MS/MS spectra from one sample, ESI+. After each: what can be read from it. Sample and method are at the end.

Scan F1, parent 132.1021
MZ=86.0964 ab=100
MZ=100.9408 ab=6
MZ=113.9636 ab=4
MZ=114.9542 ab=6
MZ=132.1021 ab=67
Ion C6H14NO2+, likely [M+H]+ of C6H13NO2; structure open. Likely class: Carboxylic acids and derivatives. Estimated probability 0.95. RT = 7.6 min.
Structure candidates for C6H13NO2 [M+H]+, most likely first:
- 0.30 Isoleucine, CCC(C)C(N)C(=O)O
- 0.04 Leucine, CC(C)CC(N)C(=O)O
- 0.66 something else
Annotated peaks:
- 86.0964: C5H12N+ (CH2O2 lost)
- 132.1021: precursor

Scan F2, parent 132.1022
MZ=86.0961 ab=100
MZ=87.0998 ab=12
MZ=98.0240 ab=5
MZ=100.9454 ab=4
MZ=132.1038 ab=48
Ion C6H14NO2+, likely [M+H]+ of C6H13NO2; structure open. Likely class: Carboxylic acids and derivatives. Estimated probability 0.97. RT = 8.0 min.
Structure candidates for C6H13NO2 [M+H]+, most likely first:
- 0.34 Leucine, CC(C)CC(N)C(=O)O
- 0.66 something else
Annotated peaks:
- 86.0961: C5H12N+ (CH2O2 lost)

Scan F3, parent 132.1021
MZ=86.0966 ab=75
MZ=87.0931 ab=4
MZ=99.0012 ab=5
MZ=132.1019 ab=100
Ion C6H14NO2+, likely [M+H]+ of C6H13NO2; structure open. Likely class: Carboxylic acids and derivatives. Estimated probability 0.98. RT = 7.6 min.
Structure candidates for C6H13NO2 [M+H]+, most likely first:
- 0.07 2-(propylamino)propanoic acid, CCCNC(C)C(=O)O
- 0.07 Leucine, CC(C)CC(N)C(=O)O
- 0.86 something else
Annotated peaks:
- 86.0966: C5H12N+ (CH2O2 lost)
- 132.1019: precursor

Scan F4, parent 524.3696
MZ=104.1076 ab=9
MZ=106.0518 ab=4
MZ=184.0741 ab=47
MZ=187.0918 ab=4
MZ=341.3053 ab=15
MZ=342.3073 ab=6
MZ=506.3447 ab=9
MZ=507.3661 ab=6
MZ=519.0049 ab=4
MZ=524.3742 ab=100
Level 3: LPC 18:0 | C26H54NO7P | [M+H]+. Branching and the place of the chain on the backbone are not determined. RT = 8.3 min.
Annotated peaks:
- 104.1076: C5H14NO+
- 341.3053: C21H41O3+
- 524.3742: precursor

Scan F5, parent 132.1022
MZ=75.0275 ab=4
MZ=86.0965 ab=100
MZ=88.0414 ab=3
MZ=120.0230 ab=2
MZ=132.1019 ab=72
Ion C6H14NO2+, likely [M+H]+ of C6H13NO2; structure open. Likely class: Carboxylic acids and derivatives. Estimated probability 0.92. RT = 7.4 min.
Structure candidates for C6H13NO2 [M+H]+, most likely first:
- 0.30 Isoleucine, CCC(C)C(N)C(=O)O
- 0.05 Leucine, CC(C)CC(N)C(=O)O
- 0.65 something else
Annotated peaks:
- 86.0965: C5H12N+ (CH2O2 lost)
- 132.1019: precursor

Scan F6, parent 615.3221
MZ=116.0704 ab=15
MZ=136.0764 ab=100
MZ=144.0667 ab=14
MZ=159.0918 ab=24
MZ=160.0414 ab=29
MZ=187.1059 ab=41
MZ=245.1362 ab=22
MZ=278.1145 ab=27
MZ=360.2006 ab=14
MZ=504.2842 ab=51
No confident match or formula. RT = 3.8 min

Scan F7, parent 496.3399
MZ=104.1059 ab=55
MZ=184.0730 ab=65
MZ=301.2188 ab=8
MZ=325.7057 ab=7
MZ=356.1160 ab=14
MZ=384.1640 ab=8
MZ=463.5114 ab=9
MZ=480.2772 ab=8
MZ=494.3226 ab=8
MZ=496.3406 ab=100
[M+H]+ of LPC 16:0, C24H50NO7P (rule-based lipid annotation). The spectrum gives chain length, not branching or attachment site. RT = 7.4 min.
Annotated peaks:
- 104.1059: C5H14NO+
- 184.0730: C5H15NO4P+
- 496.3406: precursor

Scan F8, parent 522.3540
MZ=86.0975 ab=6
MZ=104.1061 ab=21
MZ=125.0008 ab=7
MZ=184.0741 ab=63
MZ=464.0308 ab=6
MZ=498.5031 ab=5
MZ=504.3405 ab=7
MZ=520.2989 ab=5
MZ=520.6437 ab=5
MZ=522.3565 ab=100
lysophosphatidylcholine; LPC 18:1; C26H52NO7P; [M+H]+. Double-bond position and branching are not determined. RT = 7.7 min.
Annotated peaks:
- 86.0975: C5H12N+
- 104.1061: C5H14NO+
- 125.0008: C2H6O4P+
- 504.3405: C26H51NO6P+ (H2O lost)
- 522.3565: precursor

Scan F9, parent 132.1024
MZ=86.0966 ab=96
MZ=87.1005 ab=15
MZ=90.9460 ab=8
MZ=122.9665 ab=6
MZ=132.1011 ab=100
Ion C6H14NO2+, likely [M+H]+ of C6H13NO2; structure open. Likely class: Carboxylic acids and derivatives. Estimated probability 0.93. RT = 7.6 min.
Structure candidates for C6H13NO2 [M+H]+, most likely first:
- 0.34 Leucine, CC(C)CC(N)C(=O)O
- 0.66 something else
Annotated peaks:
- 86.0966: C5H12N+ (CH2O2 lost)
- 132.1011: precursor

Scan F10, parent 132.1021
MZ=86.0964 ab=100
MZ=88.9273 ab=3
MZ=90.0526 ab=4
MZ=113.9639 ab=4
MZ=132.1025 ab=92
Ion C6H14NO2+, likely [M+H]+ of C6H13NO2; structure open. Likely class: Carboxylic acids and derivatives. Estimated probability 0.99. RT = 6.6 min.
Structure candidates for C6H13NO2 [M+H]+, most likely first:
- 0.50 Leucine, CC(C)CC(N)C(=O)O
- 0.04 2-(propylamino)propanoic acid, CCCNC(C)C(=O)O
- 0.04 2-(propan-2-ylamino)propanoic acid, CC(C)NC(C)C(=O)O
- 0.42 something else
Annotated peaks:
- 86.0964: C5H12N+ (CH2O2 lost)
- 132.1025: precursor

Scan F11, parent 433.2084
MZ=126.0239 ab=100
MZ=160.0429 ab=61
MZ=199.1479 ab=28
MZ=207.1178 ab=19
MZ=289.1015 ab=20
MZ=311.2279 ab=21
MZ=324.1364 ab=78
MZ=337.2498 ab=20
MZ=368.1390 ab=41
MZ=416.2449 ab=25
No annotation. RT = 4.4 min

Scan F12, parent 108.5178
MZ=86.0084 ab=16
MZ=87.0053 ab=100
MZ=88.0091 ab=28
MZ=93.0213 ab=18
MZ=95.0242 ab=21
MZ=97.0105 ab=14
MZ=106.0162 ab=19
No annotation. RT = 6.7 min

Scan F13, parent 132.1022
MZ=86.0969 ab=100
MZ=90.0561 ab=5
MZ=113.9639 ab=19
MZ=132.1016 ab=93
Ion C6H14NO2+, likely [M+H]+ of C6H13NO2; structure open. Likely class: Carboxylic acids and derivatives. Estimated probability 0.99. RT = 8.3 min.
Structure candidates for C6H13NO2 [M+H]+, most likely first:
- 0.50 Leucine, CC(C)CC(N)C(=O)O
- 0.04 2-(propylamino)propanoic acid, CCCNC(C)C(=O)O
- 0.04 2-(propan-2-ylamino)propanoic acid, CC(C)NC(C)C(=O)O
- 0.42 something else
Annotated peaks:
- 86.0969: C5H12N+ (CH2O2 lost)
- 90.0561: C3H8NO2+ (C3H6 lost)
- 132.1016: precursor

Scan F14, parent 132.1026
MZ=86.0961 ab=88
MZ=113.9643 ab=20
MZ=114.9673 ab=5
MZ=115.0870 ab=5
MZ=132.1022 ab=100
Ion C6H14NO2+, likely [M+H]+ of C6H13NO2; structure open. Estimated probability 0.93. RT = 3.6 min.
Structure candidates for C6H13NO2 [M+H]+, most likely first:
- 0.34 Isoleucine, CCC(C)C(N)C(=O)O
- 0.05 Leucine, CC(C)CC(N)C(=O)O
- 0.61 something else
Annotated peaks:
- 86.0961: C5H12N+ (CH2O2 lost)
- 132.1022: precursor

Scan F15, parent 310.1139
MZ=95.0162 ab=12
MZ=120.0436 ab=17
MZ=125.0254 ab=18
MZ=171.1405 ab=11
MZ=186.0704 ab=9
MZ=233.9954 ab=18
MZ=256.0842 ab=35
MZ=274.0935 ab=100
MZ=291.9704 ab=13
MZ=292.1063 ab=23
Ion C11H20NO9+, likely [M+H]+ of C11H19NO9; structure open. Estimated probability 0.90. RT = 8.0 min.
Structure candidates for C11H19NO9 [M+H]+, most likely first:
- 0.25 Aceneuramic acid, CC(=O)NC(C(O)CC(=O)C(=O)O)C(O)C(O)C(O)CO
- 0.12 N-acetylneuraminate, CC(=O)NC1C(O)CC(O)(C(=O)O)OC1C(O)C(O)CO
- 0.10 CC(=O)NC(C(O)C(O)CO)C1OC(O)(C(=O)O)CC1O
- 0.53 something else
Annotated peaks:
- 120.0436: C7H6NO+
- 256.0842: C11H14NO6+ (3 H2O lost)
- 274.0935: C11H16NO7+ (2 H2O lost)

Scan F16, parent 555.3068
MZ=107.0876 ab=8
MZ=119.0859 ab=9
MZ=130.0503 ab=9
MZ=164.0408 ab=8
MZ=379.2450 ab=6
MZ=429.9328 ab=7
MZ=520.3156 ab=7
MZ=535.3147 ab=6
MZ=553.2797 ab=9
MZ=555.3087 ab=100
Unknown. RT = 5.4 min

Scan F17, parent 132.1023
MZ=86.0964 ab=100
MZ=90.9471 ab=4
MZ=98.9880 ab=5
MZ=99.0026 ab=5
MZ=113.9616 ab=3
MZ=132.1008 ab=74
Ion C6H14NO2+, likely [M+H]+ of C6H13NO2; structure open. Likely class: Carboxylic acids and derivatives. Estimated probability 0.95. RT = 8.2 min.
Structure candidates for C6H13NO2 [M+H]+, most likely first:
- 0.30 Isoleucine, CCC(C)C(N)C(=O)O
- 0.04 Leucine, CC(C)CC(N)C(=O)O
- 0.66 something else
Annotated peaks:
- 86.0964: C5H12N+ (CH2O2 lost)
- 132.1008: precursor

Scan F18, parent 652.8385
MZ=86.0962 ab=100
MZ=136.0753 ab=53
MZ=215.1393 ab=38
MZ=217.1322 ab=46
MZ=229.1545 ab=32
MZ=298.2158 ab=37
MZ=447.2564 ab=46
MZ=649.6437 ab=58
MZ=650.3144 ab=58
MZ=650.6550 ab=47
No annotation. RT = 3.6 min

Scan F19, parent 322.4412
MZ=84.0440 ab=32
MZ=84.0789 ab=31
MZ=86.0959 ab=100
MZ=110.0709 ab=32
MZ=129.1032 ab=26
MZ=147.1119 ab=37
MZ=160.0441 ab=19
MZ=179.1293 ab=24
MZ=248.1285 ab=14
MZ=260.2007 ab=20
Unknown. RT = 3.7 min

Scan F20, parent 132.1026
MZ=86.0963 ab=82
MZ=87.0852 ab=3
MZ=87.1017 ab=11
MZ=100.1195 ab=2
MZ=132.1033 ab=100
Ion C6H14NO2+, likely [M+H]+ of C6H13NO2; structure open. Likely class: Carboxylic acids and derivatives. Estimated probability 0.96. RT = 8.2 min.
Structure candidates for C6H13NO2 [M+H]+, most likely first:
- 0.34 Leucine, CC(C)CC(N)C(=O)O
- 0.66 something else
Annotated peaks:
- 86.0963: C5H12N+ (CH2O2 lost)
- 132.1033: precursor

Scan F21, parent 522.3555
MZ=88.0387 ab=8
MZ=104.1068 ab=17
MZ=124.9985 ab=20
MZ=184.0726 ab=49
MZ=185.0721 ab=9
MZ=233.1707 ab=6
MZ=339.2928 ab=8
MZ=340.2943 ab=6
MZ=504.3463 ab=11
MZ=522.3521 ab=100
LPC 18:1, C26H52NO7P, [M+H]+; lysophosphatidylcholine by its class-specific fragments. RT = 7.7 min.
Annotated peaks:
- 88.0387: C3H6NO2+
- 104.1068: C5H14NO+
- 124.9985: C2H6O4P+
- 184.0726: C5H15NO4P+
- 504.3463: C26H51NO6P+ (H2O lost)
- 522.3521: precursor

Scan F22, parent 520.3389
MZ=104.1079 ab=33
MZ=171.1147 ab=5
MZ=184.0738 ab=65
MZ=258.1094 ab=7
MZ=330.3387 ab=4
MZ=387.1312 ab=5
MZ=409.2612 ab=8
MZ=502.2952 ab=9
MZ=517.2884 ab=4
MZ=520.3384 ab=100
[M+H]+ of LPC 18:2, C26H50NO7P (rule-based lipid annotation). The chain is known only by its carbons and double bonds. RT = 7.2 min.
Annotated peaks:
- 104.1079: C5H14NO+
- 258.1094: C8H21NO6P+
- 330.3387: C20H44NO2+
- 520.3384: precursor

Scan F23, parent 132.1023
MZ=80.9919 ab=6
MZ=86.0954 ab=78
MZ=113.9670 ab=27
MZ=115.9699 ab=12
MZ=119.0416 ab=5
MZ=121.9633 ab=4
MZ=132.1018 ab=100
Ion C6H14NO2+, likely [M+H]+ of C6H13NO2; structure open. Likely class: Carboxylic acids and derivatives. Estimated probability 0.97. RT = 7.5 min.
Structure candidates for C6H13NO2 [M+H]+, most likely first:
- 0.15 Leucine, CC(C)CC(N)C(=O)O
- 0.07 Isoleucine, CCC(C)C(N)C(=O)O
- 0.78 something else
Annotated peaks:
- 86.0954: C5H12N+ (CH2O2 lost)
- 132.1018: precursor

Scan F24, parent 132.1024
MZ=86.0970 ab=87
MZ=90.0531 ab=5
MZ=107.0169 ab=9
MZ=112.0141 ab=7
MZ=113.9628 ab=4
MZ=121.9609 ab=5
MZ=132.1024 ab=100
Ion C6H14NO2+, likely [M+H]+ of C6H13NO2; structure open. Likely class: Carboxylic acids and derivatives. Estimated probability 0.94. RT = 7.9 min.
Structure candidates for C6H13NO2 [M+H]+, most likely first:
- 0.50 Leucine, CC(C)CC(N)C(=O)O
- 0.07 Isoleucine, CCC(C)C(N)C(=O)O
- 0.43 something else
Annotated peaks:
- 86.0970: C5H12N+ (CH2O2 lost)
- 132.1024: precursor

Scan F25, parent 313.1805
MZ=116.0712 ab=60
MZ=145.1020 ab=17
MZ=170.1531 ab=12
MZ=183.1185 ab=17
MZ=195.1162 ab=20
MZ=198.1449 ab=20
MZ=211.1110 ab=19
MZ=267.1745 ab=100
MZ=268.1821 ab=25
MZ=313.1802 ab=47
The ion is C20H25O3+. Estimated probability 0.96. RT = 4.1 min.
Annotated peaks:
- 145.1020: C11H13+
- 183.1185: C14H15+
- 195.1162: C15H15+
- 211.1110: C15H15O+
- 267.1745: C19H23O+ (CH2O2 lost)
- 313.1802: precursor

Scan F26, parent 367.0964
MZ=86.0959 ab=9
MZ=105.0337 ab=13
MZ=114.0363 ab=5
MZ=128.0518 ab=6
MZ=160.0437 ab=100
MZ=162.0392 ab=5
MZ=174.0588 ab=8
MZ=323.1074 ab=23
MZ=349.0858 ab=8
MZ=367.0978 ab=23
Ion C16H19N2O6S+, likely [M+H]+ of C16H18N2O6S; structure open. Estimated probability 0.95. RT = 3.3 min.
Structure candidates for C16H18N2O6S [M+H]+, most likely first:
- 0.15 CC1(C)SC(C(NC(=O)C(=O)c2ccccc2)C(=O)O)NC1C(=O)O (in silico)
- 0.06 CC1(C)SC(C(=O)C(NC(=O)c2ccccc2)C(=O)O)NC1C(=O)O (in silico)
- 0.79 something else
Annotated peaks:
- 86.0959: C5H12N+
- 105.0337: C7H5O+
- 114.0363: C5H8NS+
- 128.0518: C6H10NS+
- 160.0437: C6H10NO2S+
- 162.0392: C5H8NO5+
- 174.0588: C7H12NO2S+
- 323.1074: C15H19N2O4S+ (CO2 lost)
- 349.0858: C16H17N2O5S+ (H2O lost)
- 367.0978: precursor

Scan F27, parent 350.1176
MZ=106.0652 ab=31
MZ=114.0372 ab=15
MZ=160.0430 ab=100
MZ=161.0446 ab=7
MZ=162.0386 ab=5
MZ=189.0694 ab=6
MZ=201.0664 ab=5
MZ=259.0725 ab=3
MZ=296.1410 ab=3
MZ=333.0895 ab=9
The ion is C16H20N3O4S+. Likely class: Lactams. Estimated probability 1.00. RT = 4.0 min.
Annotated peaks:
- 106.0652: C7H8N+
- 114.0372: C5H8NS+
- 160.0430: C6H10NO2S+
- 162.0386: C9H8NS+
- 201.0664: C11H9N2O2+
- 333.0895: C16H17N2O4S+ (NH3 lost)

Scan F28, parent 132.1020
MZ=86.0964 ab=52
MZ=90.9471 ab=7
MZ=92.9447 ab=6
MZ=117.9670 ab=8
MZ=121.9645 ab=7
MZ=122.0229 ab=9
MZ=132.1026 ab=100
Ion C6H14NO2+, likely [M+H]+ of C6H13NO2; structure open. Likely class: Carboxylic acids and derivatives. Estimated probability 0.98. RT = 3.8 min.
Structure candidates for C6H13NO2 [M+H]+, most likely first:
- 0.18 Isoleucine, CCC(C)C(N)C(=O)O
- 0.05 Leucine, CC(C)CC(N)C(=O)O
- 0.77 something else
Annotated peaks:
- 86.0964: C5H12N+ (CH2O2 lost)
- 132.1026: precursor

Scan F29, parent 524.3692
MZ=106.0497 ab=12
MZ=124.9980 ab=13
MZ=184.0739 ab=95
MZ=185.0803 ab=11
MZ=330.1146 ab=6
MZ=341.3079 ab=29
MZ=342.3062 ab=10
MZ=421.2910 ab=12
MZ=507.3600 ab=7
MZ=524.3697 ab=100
Lipid: LPC 18:0 (C26H54NO7P, [M+H]+). Branching and the place of the chain on the backbone are not determined. RT = 8.3 min.
Annotated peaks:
- 106.0497: C3H8NO3+
- 124.9980: C2H6O4P+
- 185.0803: C9H13O4+
- 421.2910: C25H42O3P+
- 524.3697: precursor

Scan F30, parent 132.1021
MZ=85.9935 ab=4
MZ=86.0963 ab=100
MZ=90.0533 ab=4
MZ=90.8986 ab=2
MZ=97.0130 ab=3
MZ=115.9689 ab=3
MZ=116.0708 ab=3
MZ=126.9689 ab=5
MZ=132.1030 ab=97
Ion C6H14NO2+, likely [M+H]+ of C6H13NO2; structure open. Likely class: Carboxylic acids and derivatives. Estimated probability 0.98. RT = 8.2 min.
Structure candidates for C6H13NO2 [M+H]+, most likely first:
- 0.07 2-(propylamino)propanoic acid, CCCNC(C)C(=O)O
- 0.07 Leucine, CC(C)CC(N)C(=O)O
- 0.86 something else
Annotated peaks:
- 86.0963: C5H12N+ (CH2O2 lost)
- 90.0533: C3H8NO2+ (C3H6 lost)
- 132.1030: precursor

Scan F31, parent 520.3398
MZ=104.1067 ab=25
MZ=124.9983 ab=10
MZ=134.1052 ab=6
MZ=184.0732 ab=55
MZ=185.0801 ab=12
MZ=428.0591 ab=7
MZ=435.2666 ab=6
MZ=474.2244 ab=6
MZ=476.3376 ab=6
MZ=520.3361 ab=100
Level 3: LPC 18:2 | C26H50NO7P | [M+H]+. Double-bond position and branching are not determined. RT = 7.2 min.
Annotated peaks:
- 104.1067: C5H14NO+
- 124.9983: C2H6O4P+
- 184.0732: C5H15NO4P+
- 185.0801: C9H13O4+
- 435.2666: C25H40O4P+ (CH11NO3 lost)
- 520.3361: precursor

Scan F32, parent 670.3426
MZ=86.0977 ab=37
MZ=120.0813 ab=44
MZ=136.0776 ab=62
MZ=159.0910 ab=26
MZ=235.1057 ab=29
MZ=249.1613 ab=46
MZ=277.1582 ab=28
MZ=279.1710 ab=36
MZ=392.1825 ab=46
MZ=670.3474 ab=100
Best formula C36H41F2N9O2 as [M+H]+; not identified further. RT = 3.9 min.
Annotated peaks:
- 86.0977: C5H12N+
- 136.0776: C5H11FNO2+
- 159.0910: C10H11N2+
- 670.3474: precursor

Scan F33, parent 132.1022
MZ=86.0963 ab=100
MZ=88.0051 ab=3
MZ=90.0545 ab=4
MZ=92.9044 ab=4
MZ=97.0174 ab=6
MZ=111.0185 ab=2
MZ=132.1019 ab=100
Ion C6H14NO2+, likely [M+H]+ of C6H13NO2; structure open. Likely class: Carboxylic acids and derivatives. Estimated probability 0.98. RT = 7.6 min.
Structure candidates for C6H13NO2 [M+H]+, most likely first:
- 0.21 Isoleucine, CCC(C)C(N)C(=O)O
- 0.05 Leucine, CC(C)CC(N)C(=O)O
- 0.74 something else
Annotated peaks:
- 86.0963: C5H12N+ (CH2O2 lost)
- 90.0545: C3H8NO2+ (C3H6 lost)
- 132.1019: precursor

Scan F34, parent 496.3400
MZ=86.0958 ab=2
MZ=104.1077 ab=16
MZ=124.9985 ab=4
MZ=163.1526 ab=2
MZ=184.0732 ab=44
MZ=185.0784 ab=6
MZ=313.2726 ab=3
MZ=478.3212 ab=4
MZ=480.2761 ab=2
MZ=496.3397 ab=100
lysophosphatidylcholine; LPC 16:0; C24H50NO7P; [M+H]+. RT = 7.4 min.
Annotated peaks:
- 86.0958: C5H12N+
- 104.1077: C5H14NO+
- 124.9985: C2H6O4P+
- 184.0732: C5H15NO4P+
- 313.2726: C19H37O3+
- 496.3397: precursor

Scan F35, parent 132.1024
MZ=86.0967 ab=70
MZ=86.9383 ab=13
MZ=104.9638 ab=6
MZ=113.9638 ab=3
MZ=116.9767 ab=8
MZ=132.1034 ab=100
Ion C6H14NO2+, likely [M+H]+ of C6H13NO2; structure open. Estimated probability 0.96. RT = 6.8 min.
Structure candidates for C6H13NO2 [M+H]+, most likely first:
- 0.34 Isoleucine, CCC(C)C(N)C(=O)O
- 0.05 Leucine, CC(C)CC(N)C(=O)O
- 0.61 something else
Annotated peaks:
- 86.0967: C5H12N+ (CH2O2 lost)
- 132.1034: precursor

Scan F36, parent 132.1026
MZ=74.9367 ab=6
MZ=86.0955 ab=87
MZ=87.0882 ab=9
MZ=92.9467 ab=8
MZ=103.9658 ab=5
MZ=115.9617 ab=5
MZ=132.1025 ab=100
Ion C6H14NO2+, likely [M+H]+ of C6H13NO2; structure open. Likely class: Carboxylic acids and derivatives. Estimated probability 0.98. RT = 5.4 min.
Structure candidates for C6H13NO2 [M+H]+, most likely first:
- 0.21 Isoleucine, CCC(C)C(N)C(=O)O
- 0.06 Leucine, CC(C)CC(N)C(=O)O
- 0.73 something else
Annotated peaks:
- 86.0955: C5H12N+ (CH2O2 lost)
- 132.1025: precursor

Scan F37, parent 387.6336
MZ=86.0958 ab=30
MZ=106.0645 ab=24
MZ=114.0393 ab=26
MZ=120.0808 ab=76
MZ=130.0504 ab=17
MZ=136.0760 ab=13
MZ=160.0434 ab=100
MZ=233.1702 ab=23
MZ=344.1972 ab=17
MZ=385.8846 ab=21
Unassigned. RT = 3.6 min

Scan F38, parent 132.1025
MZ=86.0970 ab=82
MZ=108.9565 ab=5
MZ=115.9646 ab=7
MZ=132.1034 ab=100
Ion C6H14NO2+, likely [M+H]+ of C6H13NO2; structure open. Likely class: Carboxylic acids and derivatives. Estimated probability 0.93. RT = 3.7 min.
Structure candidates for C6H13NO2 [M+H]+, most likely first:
- 0.30 Isoleucine, CCC(C)C(N)C(=O)O
- 0.05 Leucine, CC(C)CC(N)C(=O)O
- 0.65 something else
Annotated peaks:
- 86.0970: C5H12N+ (CH2O2 lost)
- 132.1034: precursor

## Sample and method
Organism or sample type: Mus musculus
MS platform: maXis
Material: feces
Strain: C57Bl/6
Antibiotics: ampicillin, vancomycin, neomycin, metronidazole
Extract: ethanol-water (9:1)
Treatment: high-fat diet
Health: NASH, obesity, HCC,CD8KO, ABX
Genotype: Cd8a knockout
Method: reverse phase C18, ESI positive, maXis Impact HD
Time: 11 months
Title: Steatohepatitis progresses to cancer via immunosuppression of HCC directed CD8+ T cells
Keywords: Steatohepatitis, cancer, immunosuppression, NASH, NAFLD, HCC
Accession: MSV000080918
